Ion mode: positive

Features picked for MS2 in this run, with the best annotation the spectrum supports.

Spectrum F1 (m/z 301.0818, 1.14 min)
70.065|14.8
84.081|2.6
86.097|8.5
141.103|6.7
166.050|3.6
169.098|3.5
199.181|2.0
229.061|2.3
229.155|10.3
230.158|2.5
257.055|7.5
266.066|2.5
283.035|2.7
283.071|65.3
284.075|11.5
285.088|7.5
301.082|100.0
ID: Ion C15H13N2O5+, likely [M+H]+ of C15H12N2O5; structure open. Estimated probability 0.77.
Ranked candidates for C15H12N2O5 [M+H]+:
CN(C)c1ccc2nc3c(C(=O)O)cc(=O)c(O)c-3oc2c1: 0.45
CC(=O)c1cc(N=Nc2ccc(O)c(C(=O)O)c2)ccc1O: 0.09
5-[[4-(carboxymethyl)phenyl]diazenyl]-2-hydroxybenzoic acid, O=C(O)Cc1ccc(N=Nc2ccc(O)c(C(=O)O)c2)cc1: 0.07
not listed: 0.39

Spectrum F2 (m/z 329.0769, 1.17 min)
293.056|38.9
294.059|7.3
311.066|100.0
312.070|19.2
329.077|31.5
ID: Ion C16H13N2O6+, likely [M+H]+ of C16H12N2O6; structure open. Estimated probability 0.94.
Ranked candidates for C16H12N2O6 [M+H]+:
Actinocin, Cc1c2oc3c(C)ccc(C(=O)O)c3nc-2c(C(=O)O)c(N)c1=O: 0.16
O=C(O)c1cccc(N=CC=Nc2cccc(C(=O)O)c2O)c1O: 0.10
O=C(O)c1cc(N=CC=Nc2ccc(O)c(C(=O)O)c2)ccc1O: 0.05
O=C(O)c1ccc(N=CC=Nc2ccc(C(=O)O)c(O)c2)cc1O: 0.04
not listed: 0.65

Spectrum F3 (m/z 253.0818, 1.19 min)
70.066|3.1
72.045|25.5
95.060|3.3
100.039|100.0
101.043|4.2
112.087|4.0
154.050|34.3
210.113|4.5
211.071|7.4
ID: Ion C11H13N2O5+, likely [M+H]+ of C11H12N2O5; structure open. Estimated probability 0.98.
Ranked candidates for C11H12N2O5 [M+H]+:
5-[(2-acetamidoacetyl)amino]-2-hydroxybenzoic acid, CC(=O)NCC(=O)Nc1ccc(O)c(C(=O)O)c1: 0.25
2-[(2-acetamidoacetyl)amino]-5-hydroxybenzoic acid, CC(=O)NCC(=O)Nc1ccc(O)cc1C(=O)O: 0.04
not listed: 0.71

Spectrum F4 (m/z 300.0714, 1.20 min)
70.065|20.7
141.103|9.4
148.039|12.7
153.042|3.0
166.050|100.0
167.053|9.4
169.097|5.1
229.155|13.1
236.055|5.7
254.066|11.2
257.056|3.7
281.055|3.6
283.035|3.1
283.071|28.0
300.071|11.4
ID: Ion C12H14NO8+, likely [M+H]+ of C12H13NO8; structure open. Estimated probability 0.96.

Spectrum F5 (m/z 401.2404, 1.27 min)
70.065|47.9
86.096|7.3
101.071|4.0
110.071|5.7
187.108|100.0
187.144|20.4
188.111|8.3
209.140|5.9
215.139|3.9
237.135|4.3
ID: Ion C18H33N4O6+, likely [M+H]+ of C18H32N4O6; structure open. Class: Polypeptides. Estimated probability 0.99.
Ranked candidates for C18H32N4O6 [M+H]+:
CCC(C)C(NC(=O)C(N)C(C)O)C(=O)N1CCCC1C(=O)NC(C)C(=O)O (in silico): 0.08
CC(C)CC(NC(=O)C(N)C(C)O)C(=O)N1CCCC1C(=O)NC(C)C(=O)O (in silico): 0.06
not listed: 0.86

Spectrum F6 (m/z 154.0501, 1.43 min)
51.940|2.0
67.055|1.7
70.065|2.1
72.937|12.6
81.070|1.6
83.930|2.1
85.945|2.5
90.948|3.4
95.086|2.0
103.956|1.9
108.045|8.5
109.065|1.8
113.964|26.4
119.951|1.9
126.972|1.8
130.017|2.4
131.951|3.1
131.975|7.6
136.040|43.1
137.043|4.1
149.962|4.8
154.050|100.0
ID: Ion C7H8NO3+, likely [M+H]+ of C7H7NO3; structure open. Class: Benzene and substituted derivatives. Estimated probability 0.95.
Ranked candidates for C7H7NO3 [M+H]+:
5-Aminosalicylic acid, Nc1ccc(O)c(C(=O)O)c1: 0.44
Iso-maleimycin, O=C1NC(=O)C2=C1CC(O)C2: 0.06
2-Amino-5-hydroxybenzoic acid, Nc1ccc(O)cc1C(=O)O: 0.06
3-Hydroxyanthranilic acid, Nc1c(O)cccc1C(=O)O: 0.06
not listed: 0.38

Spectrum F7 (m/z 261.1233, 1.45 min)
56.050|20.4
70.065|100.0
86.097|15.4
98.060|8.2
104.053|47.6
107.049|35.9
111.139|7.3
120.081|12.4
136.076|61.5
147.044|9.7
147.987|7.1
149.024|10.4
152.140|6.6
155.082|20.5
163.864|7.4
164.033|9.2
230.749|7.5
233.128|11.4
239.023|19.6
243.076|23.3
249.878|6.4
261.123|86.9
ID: [M+H]+ of C14H16N2O3: cyclo(tyrosyl-prolyl), O=C1NC(Cc2ccc(O)cc2)C(=O)N2CCCC12, or an isomer much like it. Class: Carboxylic acids and derivatives. Estimated probability 0.96.
Ranked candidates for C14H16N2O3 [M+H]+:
cyclo(tyrosyl-prolyl), O=C1NC(Cc2ccc(O)cc2)C(=O)N2CCCC12: 0.96
not listed: 0.04

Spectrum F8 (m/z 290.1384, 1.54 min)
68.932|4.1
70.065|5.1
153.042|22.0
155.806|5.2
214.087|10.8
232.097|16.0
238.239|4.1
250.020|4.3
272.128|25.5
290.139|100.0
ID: Ion formula probably C16H20NO4+. Estimated probability 0.88.
Ranked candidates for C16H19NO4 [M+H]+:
3-(1-prop-2-enoxycarbonylpiperidin-4-yl)benzoic acid, C=CCOC(=O)N1CCC(c2cccc(C(=O)O)c2)CC1: 0.11
not listed: 0.89

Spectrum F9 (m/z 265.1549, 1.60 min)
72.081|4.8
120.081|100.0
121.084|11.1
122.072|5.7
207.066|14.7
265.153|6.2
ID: C14H20N2O3, seen as [M+H]+. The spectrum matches Phenylalanylvaline, CC(C)C(NC(=O)C(N)Cc1ccccc1)C(=O)O (MSI level 2).

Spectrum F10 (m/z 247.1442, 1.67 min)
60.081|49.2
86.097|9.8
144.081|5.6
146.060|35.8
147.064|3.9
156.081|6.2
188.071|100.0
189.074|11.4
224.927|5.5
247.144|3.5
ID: Putatively Hypaphorine (C14H18N2O2, [M+H]+): C[N+](C)(C)C(Cc1c[nH]c2ccccc12)C(=O)[O-] Regioisomers cannot be ruled out by MS2.

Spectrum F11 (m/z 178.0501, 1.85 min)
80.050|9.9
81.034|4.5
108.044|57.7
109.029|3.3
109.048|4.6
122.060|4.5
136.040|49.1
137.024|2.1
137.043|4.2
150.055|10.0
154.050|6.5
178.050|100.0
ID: Ion formula C9H8NO3+; adduct and structure open. Class: Benzene and substituted derivatives. Estimated probability 1.00.

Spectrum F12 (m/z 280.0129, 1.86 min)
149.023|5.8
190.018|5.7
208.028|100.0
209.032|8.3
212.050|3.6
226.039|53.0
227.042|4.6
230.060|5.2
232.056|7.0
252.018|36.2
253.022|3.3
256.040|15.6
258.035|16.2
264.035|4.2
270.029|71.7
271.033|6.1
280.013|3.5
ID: Unassigned.

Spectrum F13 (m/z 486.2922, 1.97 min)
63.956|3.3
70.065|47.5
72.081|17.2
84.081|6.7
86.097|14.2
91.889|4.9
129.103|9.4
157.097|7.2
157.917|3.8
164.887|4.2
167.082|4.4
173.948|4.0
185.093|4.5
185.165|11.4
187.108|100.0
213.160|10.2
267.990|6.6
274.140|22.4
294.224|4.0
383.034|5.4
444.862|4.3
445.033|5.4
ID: Ion C22H40N5O7+, likely [M+H]+ of C22H39N5O7; structure open. Class: Polypeptides. Estimated probability 0.97.
Ranked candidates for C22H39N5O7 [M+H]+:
CC(C)CC(NC(=O)C(N)C(C)C)C(=O)NC(CO)C(=O)N1CCCC1C(=O)NC(C)C(=O)O: 0.11
CCC(C)C(NC(=O)C(N)C(C)C)C(=O)NC(CO)C(=O)N1CCCC1C(=O)NC(C)C(=O)O (in silico): 0.03
not listed: 0.86

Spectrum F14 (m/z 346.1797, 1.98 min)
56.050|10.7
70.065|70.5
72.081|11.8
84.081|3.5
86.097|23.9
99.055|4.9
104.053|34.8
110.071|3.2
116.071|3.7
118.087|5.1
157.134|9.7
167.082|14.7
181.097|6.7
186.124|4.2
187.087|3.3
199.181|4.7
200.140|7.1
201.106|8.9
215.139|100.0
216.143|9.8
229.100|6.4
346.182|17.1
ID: Ion C15H28N3O4S+, likely [M+H]+ of C15H27N3O4S; structure open. Estimated probability 0.96.
Ranked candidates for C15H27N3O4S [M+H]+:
Met-Pro-Val, CSCCC(N)C(=O)N1CCCC1C(=O)NC(C(=O)O)C(C)C: 0.32
not listed: 0.68

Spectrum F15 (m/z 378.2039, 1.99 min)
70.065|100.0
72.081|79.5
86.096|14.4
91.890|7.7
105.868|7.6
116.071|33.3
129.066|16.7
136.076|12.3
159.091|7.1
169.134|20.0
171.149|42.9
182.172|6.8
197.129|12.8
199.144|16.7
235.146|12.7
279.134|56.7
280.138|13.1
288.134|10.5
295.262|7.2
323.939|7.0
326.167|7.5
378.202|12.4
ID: Ion C19H28N3O5+, likely [M+H]+ of C19H27N3O5; structure open. Estimated probability 0.94.

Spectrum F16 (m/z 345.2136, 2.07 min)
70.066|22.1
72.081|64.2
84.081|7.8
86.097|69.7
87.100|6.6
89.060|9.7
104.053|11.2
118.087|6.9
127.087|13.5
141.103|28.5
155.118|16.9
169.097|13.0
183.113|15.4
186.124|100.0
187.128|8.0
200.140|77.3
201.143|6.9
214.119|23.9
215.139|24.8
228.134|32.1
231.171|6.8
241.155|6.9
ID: Ion C15H29N4O5+, likely [M+H]+ of C15H28N4O5; structure open. Estimated probability 0.98.

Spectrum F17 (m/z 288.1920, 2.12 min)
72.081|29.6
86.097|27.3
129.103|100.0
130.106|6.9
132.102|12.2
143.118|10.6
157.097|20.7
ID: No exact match. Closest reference: ValylIsoleucine, CCC(C)C(NC(=O)C(N)C(C)C)C(=O)O ([M+H]+ 231.1703), shifted by +57.0215 (+C2H3NO). Formula C13H25N3O4, [M+H]+. The link is tentative.

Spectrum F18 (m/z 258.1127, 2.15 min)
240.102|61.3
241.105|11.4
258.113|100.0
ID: Ion C15H16NO3+, likely [M+H]+ of C15H15NO3; structure open. Estimated probability 0.95.

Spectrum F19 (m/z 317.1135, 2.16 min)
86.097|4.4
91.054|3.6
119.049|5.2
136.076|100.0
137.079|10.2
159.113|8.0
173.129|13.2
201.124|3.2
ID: Ion C16H17N2O5+, likely [M+H]+ of C16H16N2O5; structure open. Estimated probability 0.92.
Ranked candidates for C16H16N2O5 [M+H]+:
NC(Cc1ccc(O)cc1)C(=O)Nc1ccc(O)c(C(=O)O)c1 (in silico): 0.20
not listed: 0.80

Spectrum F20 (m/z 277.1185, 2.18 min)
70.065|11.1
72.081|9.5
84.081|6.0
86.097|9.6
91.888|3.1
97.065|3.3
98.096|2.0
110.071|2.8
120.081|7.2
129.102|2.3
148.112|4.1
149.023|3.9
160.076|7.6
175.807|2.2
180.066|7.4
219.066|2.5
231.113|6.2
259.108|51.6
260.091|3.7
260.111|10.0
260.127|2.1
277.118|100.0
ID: Ion C14H17N2O4+, likely [M+H]+ of C14H16N2O4; structure open. Estimated probability 0.82.

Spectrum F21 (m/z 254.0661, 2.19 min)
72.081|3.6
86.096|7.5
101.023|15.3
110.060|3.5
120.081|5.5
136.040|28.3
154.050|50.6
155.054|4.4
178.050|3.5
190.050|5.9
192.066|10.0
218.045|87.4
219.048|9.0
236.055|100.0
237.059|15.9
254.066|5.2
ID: Ion C11H12NO6+, likely [M+H]+ of C11H11NO6; structure open. Class: Benzene and substituted derivatives. Estimated probability 0.99.
Ranked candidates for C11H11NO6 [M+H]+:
5-(3-carboxypropanoylamino)-2-hydroxybenzoic acid, O=C(O)CCC(=O)Nc1ccc(O)c(C(=O)O)c1: 0.49
4-(3-carboxypropanoylamino)-2-hydroxybenzoic acid, O=C(O)CCC(=O)Nc1ccc(C(=O)O)c(O)c1: 0.12
not listed: 0.39

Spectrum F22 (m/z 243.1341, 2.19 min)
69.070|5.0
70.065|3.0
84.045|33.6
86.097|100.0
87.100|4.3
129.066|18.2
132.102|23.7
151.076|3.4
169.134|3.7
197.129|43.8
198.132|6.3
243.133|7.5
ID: Level 3: related to the [M+H]+ ion of Pyroglutamylvaline, CC(C)C(NC(=O)C1CCC(=O)N1)C(=O)O, with +CH2 (+14.0157 Da). So [M+H]+ of C11H18N2O4. Likely change: one more CH2 (methylated form or homolog). The formula is firmer than the structure.

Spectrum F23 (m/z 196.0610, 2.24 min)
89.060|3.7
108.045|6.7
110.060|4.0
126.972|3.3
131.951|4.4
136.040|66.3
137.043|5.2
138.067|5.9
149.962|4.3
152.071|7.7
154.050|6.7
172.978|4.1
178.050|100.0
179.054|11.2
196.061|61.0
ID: [M+H]+ of C9H9NO4. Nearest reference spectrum N-Acetyl Mesalazine, CC(=O)Nc1ccc(O)c(C(=O)O)c1; the fit is partial, so an isomer is as likely. (Benzenoids / Benzene and substituted derivatives)

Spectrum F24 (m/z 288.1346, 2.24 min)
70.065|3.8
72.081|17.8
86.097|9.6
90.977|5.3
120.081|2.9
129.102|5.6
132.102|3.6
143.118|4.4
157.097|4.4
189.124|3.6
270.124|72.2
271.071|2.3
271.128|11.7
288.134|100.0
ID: Ion formula probably C15H18N3O3+. Estimated probability 0.69.

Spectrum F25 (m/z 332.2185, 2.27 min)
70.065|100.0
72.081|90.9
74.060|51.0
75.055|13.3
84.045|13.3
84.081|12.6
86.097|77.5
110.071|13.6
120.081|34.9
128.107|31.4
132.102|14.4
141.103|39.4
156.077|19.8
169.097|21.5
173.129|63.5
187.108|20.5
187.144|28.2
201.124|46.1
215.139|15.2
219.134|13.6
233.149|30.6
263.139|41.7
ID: Ion C15H30N3O5+, likely [M+H]+ of C15H29N3O5; structure open. Estimated probability 0.96.
